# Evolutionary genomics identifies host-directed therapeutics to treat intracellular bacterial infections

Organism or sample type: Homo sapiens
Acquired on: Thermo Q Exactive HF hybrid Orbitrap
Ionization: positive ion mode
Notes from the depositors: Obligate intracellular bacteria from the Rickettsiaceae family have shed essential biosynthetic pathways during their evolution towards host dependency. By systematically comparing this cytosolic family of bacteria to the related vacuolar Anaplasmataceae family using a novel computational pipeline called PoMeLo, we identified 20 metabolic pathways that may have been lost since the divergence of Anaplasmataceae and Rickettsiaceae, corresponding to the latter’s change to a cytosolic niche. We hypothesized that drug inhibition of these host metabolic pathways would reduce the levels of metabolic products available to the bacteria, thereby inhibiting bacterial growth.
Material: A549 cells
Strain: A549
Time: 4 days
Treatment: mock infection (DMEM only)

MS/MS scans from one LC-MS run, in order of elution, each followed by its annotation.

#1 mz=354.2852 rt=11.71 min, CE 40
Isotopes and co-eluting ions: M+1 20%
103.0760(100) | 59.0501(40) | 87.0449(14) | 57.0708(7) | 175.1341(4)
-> Likely formula C17H36O6 ([M+NH4]+, ion C17H40NO6+). Class: Organooxygen compounds. Confidence 0.95.
Peak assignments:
175.1341 C9H19O3+ (loss of C8H21NO3)
103.0760 C5H11O2+
87.0449 C4H7O2+
59.0501 C3H7O+
57.0708 C4H9+
Structure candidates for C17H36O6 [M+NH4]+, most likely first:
CCCCOCCOCCOCOCCOCCOCCCC (0.38)
something else (0.62)

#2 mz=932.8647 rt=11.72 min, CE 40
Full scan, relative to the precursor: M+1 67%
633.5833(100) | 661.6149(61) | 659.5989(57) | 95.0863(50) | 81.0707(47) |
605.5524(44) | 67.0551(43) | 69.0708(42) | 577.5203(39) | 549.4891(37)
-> Lipid: TG 56:2 (C59H110O6, [M+NH4]+).
Peak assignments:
661.6149 C43H81O4+
605.5524 C39H73O4+
95.0863 C7H11+
81.0707 C6H9+
69.0708 C5H9+
67.0551 C5H7+

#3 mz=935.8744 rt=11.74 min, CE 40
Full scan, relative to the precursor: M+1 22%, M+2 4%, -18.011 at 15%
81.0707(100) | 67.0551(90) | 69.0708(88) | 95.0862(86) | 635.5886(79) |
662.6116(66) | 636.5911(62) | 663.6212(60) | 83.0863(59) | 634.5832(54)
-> Composition C58H115N2O6+; not identified further. Another ion of the same compound would help confirm this. Confidence 0.97.
Peak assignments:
662.6116 C42H80NO4+
634.5832 C40H76NO4+
95.0862 C7H11+
83.0863 C6H11+
81.0707 C6H9+
69.0708 C5H9+
67.0551 C5H7+

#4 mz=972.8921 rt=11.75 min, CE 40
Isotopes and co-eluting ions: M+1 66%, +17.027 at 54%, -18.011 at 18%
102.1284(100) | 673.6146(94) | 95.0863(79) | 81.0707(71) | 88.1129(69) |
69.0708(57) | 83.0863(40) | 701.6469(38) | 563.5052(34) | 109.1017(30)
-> Composition C62H118NO6+; not identified further. Class: Glycerolipids. Confidence 0.98.
Peak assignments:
701.6469 C46H85O4+
563.5052 C36H67O4+
109.1017 C8H13+
95.0863 C7H11+
83.0863 C6H11+
81.0707 C6H9+
69.0708 C5H9+

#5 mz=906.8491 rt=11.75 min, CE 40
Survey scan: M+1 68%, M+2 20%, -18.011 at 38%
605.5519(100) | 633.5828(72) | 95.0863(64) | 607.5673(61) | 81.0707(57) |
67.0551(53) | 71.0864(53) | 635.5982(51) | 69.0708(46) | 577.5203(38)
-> Level 3: TG 54:1 | C57H108O6 | [M+NH4]+.
Peak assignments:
95.0863 C7H11+
81.0707 C6H9+
71.0864 C5H11+
69.0708 C5H9+
67.0551 C5H7+

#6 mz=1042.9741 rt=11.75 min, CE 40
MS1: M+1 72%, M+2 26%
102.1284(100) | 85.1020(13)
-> Composition C67H128NO6+; not identified further. Class: Glycerolipids. Confidence 0.90.
Peak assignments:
85.1020 C6H13+

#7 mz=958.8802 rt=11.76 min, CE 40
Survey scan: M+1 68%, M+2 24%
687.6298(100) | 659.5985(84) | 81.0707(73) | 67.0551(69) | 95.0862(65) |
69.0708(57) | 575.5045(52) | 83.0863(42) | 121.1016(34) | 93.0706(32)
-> [M+NH4]+ of TG 58:3, C61H112O6 (rule-based lipid annotation).
Peak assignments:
121.1016 C9H13+
95.0862 C7H11+
93.0706 C7H9+
83.0863 C6H11+
81.0707 C6H9+
69.0708 C5H9+
67.0551 C5H7+

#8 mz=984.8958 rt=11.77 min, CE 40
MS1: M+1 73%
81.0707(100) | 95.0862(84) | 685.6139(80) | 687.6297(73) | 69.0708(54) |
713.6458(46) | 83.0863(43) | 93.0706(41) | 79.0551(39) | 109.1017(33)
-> Lipid: TG 60:4 (C63H114O6, [M+NH4]+). Sum composition; the individual chains are not resolved.
Peak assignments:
109.1017 C8H13+
95.0862 C7H11+
93.0706 C7H9+
83.0863 C6H11+
81.0707 C6H9+
79.0551 C6H7+
69.0708 C5H9+

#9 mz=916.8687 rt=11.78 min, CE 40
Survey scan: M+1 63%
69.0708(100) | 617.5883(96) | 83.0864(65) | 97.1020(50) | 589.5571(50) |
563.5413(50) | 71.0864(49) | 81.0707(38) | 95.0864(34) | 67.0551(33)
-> Likely formula C59H110O5 ([M+NH4]+, ion C59H114NO5+). Class: Glycerolipids. Confidence 0.92.
Peak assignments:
589.5571 C39H73O3+
563.5413 C37H71O3+
97.1020 C7H13+
95.0864 C7H11+
83.0864 C6H11+
81.0707 C6H9+
71.0864 C5H11+
69.0708 C5H9+
67.0551 C5H7+

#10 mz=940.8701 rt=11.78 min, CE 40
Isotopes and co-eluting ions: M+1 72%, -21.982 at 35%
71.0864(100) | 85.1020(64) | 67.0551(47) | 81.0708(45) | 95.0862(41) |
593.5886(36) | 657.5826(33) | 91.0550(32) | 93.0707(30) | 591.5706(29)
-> Composition C61H114NO5+; not identified further. Another ion of the same compound would help confirm this. Confidence 0.98.
Peak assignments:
593.5886 C39H77O3+
95.0862 C7H11+
93.0707 C7H9+
91.0550 C7H7+
85.1020 C6H13+
81.0708 C6H9+
71.0864 C5H11+
67.0551 C5H7+

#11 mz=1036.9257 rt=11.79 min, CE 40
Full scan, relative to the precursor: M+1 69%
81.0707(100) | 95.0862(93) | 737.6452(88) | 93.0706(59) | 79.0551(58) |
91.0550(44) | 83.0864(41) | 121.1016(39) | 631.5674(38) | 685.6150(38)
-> Composition C67H122NO6+; not identified further. Class: Glycerolipids. Confidence 0.92.
Peak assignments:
685.6150 C45H81O4+
121.1016 C9H13+
95.0862 C7H11+
93.0706 C7H9+
91.0550 C7H7+
83.0864 C6H11+
81.0707 C6H9+
79.0551 C6H7+

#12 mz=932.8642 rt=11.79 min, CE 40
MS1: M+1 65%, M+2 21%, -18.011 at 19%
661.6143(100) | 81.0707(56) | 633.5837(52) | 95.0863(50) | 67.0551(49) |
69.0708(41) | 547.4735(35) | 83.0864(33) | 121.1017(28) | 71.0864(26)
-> Lipid: TG 56:2 (C59H110O6, [M+NH4]+).
Peak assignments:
633.5837 C41H77O4+
121.1017 C9H13+
95.0863 C7H11+
83.0864 C6H11+
81.0707 C6H9+
71.0864 C5H11+
69.0708 C5H9+
67.0551 C5H7+

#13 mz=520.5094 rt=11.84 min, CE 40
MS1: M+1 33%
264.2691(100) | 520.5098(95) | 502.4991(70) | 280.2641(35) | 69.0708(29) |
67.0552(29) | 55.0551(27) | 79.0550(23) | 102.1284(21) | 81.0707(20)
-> ceramide; Cer 18:1;O2/16:0; C34H67NO3; [M+H-H2O]+. Double-bond positions are not determined.
Peak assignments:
520.5098 precursor
102.1284 C6H16N+
81.0707 C6H9+
79.0550 C6H7+
69.0708 C5H9+
67.0552 C5H7+
55.0551 C4H7+

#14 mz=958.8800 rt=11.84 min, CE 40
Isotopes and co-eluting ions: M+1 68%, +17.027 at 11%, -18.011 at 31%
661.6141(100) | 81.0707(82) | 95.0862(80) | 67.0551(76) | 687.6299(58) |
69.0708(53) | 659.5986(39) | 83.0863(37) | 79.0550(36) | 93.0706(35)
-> [M+NH4]+ of TG 58:3, C61H112O6 (rule-based lipid annotation). Only the total of carbons and double bonds is known.
Peak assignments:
95.0862 C7H11+
93.0706 C7H9+
83.0863 C6H11+
81.0707 C6H9+
79.0550 C6H7+
69.0708 C5H9+
67.0551 C5H7+

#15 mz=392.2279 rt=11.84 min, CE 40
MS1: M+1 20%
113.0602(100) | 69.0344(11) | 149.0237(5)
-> Likely formula C18H30O8 ([M+NH4]+, ion C18H34NO8+). Confidence 0.98.
Peak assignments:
149.0237 C8H5O3+
113.0602 C6H9O2+
69.0344 C4H5O+
Structure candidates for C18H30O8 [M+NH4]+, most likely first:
C=C(C)C(=O)OCCOCCOCCOCCOCCOC(=O)C(=C)C (0.53)
something else (0.47)

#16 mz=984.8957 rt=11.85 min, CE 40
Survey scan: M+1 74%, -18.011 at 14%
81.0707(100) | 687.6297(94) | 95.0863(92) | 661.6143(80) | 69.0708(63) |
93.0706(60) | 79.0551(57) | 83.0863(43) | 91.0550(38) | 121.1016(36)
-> triacylglycerol; TG 60:4; C63H114O6; [M+NH4]+. Sum composition; the individual chains are not resolved.
Peak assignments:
121.1016 C9H13+
95.0863 C7H11+
93.0706 C7H9+
91.0550 C7H7+
83.0863 C6H11+
81.0707 C6H9+
79.0551 C6H7+
69.0708 C5H9+

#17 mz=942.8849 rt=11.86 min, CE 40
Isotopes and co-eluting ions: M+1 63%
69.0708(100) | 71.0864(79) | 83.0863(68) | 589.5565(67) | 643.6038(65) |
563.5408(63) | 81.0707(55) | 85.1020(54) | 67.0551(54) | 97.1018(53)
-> Composition C61H116NO5+; not identified further. Another ion of the same compound would help confirm this. Confidence 0.97.
Peak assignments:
97.1018 C7H13+
85.1020 C6H13+
83.0863 C6H11+
81.0707 C6H9+
71.0864 C5H11+
69.0708 C5H9+
67.0551 C5H7+

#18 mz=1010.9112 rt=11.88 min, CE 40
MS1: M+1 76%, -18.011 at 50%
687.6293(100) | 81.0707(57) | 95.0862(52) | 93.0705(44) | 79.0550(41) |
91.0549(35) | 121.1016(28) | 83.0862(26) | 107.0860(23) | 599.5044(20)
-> triacylglycerol; TG 62:5; C65H116O6; [M+NH4]+. Only the total of carbons and double bonds is known.
Peak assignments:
121.1016 C9H13+
107.0860 C8H11+
95.0862 C7H11+
93.0705 C7H9+
91.0549 C7H7+
83.0862 C6H11+
81.0707 C6H9+
79.0550 C6H7+

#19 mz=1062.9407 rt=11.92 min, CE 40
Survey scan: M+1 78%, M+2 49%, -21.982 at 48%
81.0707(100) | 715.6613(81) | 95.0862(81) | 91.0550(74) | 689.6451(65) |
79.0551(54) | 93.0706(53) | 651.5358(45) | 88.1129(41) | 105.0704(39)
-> Composition C69H124NO6+; not identified further. Class: Glycerolipids. Confidence 0.93.
Peak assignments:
105.0704 C8H9+
95.0862 C7H11+
93.0706 C7H9+
91.0550 C7H7+
81.0707 C6H9+
79.0551 C6H7+

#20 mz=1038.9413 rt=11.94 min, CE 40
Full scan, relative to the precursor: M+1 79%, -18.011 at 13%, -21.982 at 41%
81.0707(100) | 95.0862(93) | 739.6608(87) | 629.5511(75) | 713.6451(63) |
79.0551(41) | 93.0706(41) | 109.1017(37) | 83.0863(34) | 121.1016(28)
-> Likely formula C67H120O6 ([M+NH4]+, ion C67H124NO6+). Class: Glycerolipids. Confidence 0.97.
Peak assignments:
121.1016 C9H13+
109.1017 C8H13+
95.0862 C7H11+
93.0706 C7H9+
83.0863 C6H11+
81.0707 C6H9+
79.0551 C6H7+

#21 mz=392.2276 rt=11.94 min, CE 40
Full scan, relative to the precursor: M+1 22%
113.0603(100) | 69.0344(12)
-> Likely formula C18H30O8 ([M+NH4]+, ion C18H34NO8+). Confidence 0.98.
Peak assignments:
113.0603 C6H9O2+
69.0344 C4H5O+
Structure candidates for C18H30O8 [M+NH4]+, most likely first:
C=C(C)C(=O)OCCOCCOCCOCCOCCOC(=O)C(=C)C (0.53)
something else (0.47)

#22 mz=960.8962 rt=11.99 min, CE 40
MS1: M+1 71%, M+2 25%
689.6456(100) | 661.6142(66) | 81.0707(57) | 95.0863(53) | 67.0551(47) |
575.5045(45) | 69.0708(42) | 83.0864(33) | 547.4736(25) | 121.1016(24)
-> [M+NH4]+ of TG 58:2, C61H114O6 (rule-based lipid annotation). Sum composition; the individual chains are not resolved.
Peak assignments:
547.4736 C35H63O4+
121.1016 C9H13+
95.0863 C7H11+
83.0864 C6H11+
81.0707 C6H9+
69.0708 C5H9+
67.0551 C5H7+

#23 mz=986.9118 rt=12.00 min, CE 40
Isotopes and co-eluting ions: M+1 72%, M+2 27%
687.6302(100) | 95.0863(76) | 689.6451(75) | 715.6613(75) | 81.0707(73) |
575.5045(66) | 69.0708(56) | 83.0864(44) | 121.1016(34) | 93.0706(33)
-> [M+NH4]+ of TG 60:3, C63H116O6 (rule-based lipid annotation).
Peak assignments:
121.1016 C9H13+
95.0863 C7H11+
93.0706 C7H9+
83.0864 C6H11+
81.0707 C6H9+
69.0708 C5H9+

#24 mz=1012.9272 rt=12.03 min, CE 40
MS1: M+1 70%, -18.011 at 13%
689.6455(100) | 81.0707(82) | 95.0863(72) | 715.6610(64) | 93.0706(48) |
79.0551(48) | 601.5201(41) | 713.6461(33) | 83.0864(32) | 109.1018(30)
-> Level 3: TG 62:4 | C65H118O6 | [M+NH4]+.
Peak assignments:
109.1018 C8H13+
95.0863 C7H11+
93.0706 C7H9+
83.0864 C6H11+
81.0707 C6H9+
79.0551 C6H7+

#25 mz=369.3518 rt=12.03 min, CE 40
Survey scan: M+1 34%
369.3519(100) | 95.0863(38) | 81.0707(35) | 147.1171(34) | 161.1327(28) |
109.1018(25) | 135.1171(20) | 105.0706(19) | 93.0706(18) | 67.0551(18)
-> Composition C27H45+; not identified further. Class: Steroids and steroid derivatives. Confidence 1.00.
Peak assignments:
369.3519 precursor
161.1327 C12H17+
147.1171 C11H15+
135.1171 C10H15+
109.1018 C8H13+
105.0706 C8H9+
95.0863 C7H11+
93.0706 C7H9+
81.0707 C6H9+
67.0551 C5H7+
Structure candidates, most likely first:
Cholestan-3-One, CC(C)CCCC(C)C1CCC2C3CCC4CC(=O)CCC4(C)C3CCC12C as [M+H-H2O]+ (0.18)
5-beta-cholestan-3-beta,6-beta-diol, CC(C)CCCC(C)C1CCC2C3CC(O)C4CC(O)CCC4(C)C3CCC12C as [M+H-2H2O]+ (0.07)
5beta-cholestane-3alpha,7alpha-diol, CC(C)CCCC(C)C1CCC2C3C(O)CC4CC(O)CCC4(C)C3CCC12C as [M+H-2H2O]+ (0.06)
5alpha-Hydroxycholesterol, CC(C)CCCC(C)C1CCC2C3CCC4(O)CC(O)CCC4(C)C3CCC12C as [M+H-2H2O]+ (0.06)
CC(C)CCCC(C)C1CCC2C3CCC4CC(O)CC(O)C4(C)C3CCC12C as [M+H-2H2O]+ (0.05)
something else (0.58)

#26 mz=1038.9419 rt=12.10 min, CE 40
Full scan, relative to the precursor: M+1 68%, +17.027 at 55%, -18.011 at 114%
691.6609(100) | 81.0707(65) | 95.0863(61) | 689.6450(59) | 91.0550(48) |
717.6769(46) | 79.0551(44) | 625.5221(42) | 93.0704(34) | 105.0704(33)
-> Composition C65H125NNaO6+; not identified further. Another ion of the same compound would help confirm this. Confidence 0.91.
Peak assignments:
717.6769 C45H90NaO4+
691.6609 C43H88NaO4+
689.6450 C43H86NaO4+
625.5221 C39H70NaO4+
105.0704 C8H9+
95.0863 C7H11+
93.0704 C7H9+
91.0550 C7H7+
81.0707 C6H9+
79.0551 C6H7+

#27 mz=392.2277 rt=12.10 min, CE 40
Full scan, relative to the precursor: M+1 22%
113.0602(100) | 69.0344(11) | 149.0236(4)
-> Likely formula C18H30O8 ([M+NH4]+, ion C18H34NO8+). Confidence 0.98.
Peak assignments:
149.0236 C8H5O3+
113.0602 C6H9O2+
69.0344 C4H5O+
Structure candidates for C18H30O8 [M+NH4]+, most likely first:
C=C(C)C(=O)OCCOCCOCCOCCOCCOC(=O)C(=C)C (0.53)
something else (0.47)

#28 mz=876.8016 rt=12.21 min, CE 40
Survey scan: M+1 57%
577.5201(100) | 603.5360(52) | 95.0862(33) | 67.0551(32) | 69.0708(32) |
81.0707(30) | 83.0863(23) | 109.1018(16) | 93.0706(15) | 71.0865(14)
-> triacylglycerol; TG 52:2; C55H102O6; [M+NH4]+.
Peak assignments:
109.1018 C8H13+
95.0862 C7H11+
93.0706 C7H9+
83.0863 C6H11+
81.0707 C6H9+
71.0865 C5H11+
69.0708 C5H9+
67.0551 C5H7+

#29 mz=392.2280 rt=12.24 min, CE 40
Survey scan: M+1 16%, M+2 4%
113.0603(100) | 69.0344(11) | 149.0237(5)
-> Likely formula C18H30O8 ([M+NH4]+, ion C18H34NO8+). Confidence 0.98.
Peak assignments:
149.0237 C8H5O3+
113.0603 C6H9O2+
69.0344 C4H5O+
Structure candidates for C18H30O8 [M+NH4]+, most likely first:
C=C(C)C(=O)OCCOCCOCCOCCOCCOC(=O)C(=C)C (0.53)
something else (0.47)

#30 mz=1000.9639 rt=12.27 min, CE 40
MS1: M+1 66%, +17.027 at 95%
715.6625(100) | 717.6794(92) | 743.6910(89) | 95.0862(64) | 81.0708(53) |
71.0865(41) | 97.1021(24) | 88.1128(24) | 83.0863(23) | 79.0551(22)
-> Composition C65H126NO5+; not identified further. Confidence 0.92.
Peak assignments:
717.6794 C47H89O4+
715.6625 C47H87O4+
97.1021 C7H13+
95.0862 C7H11+
83.0863 C6H11+
81.0708 C6H9+
79.0551 C6H7+
71.0865 C5H11+
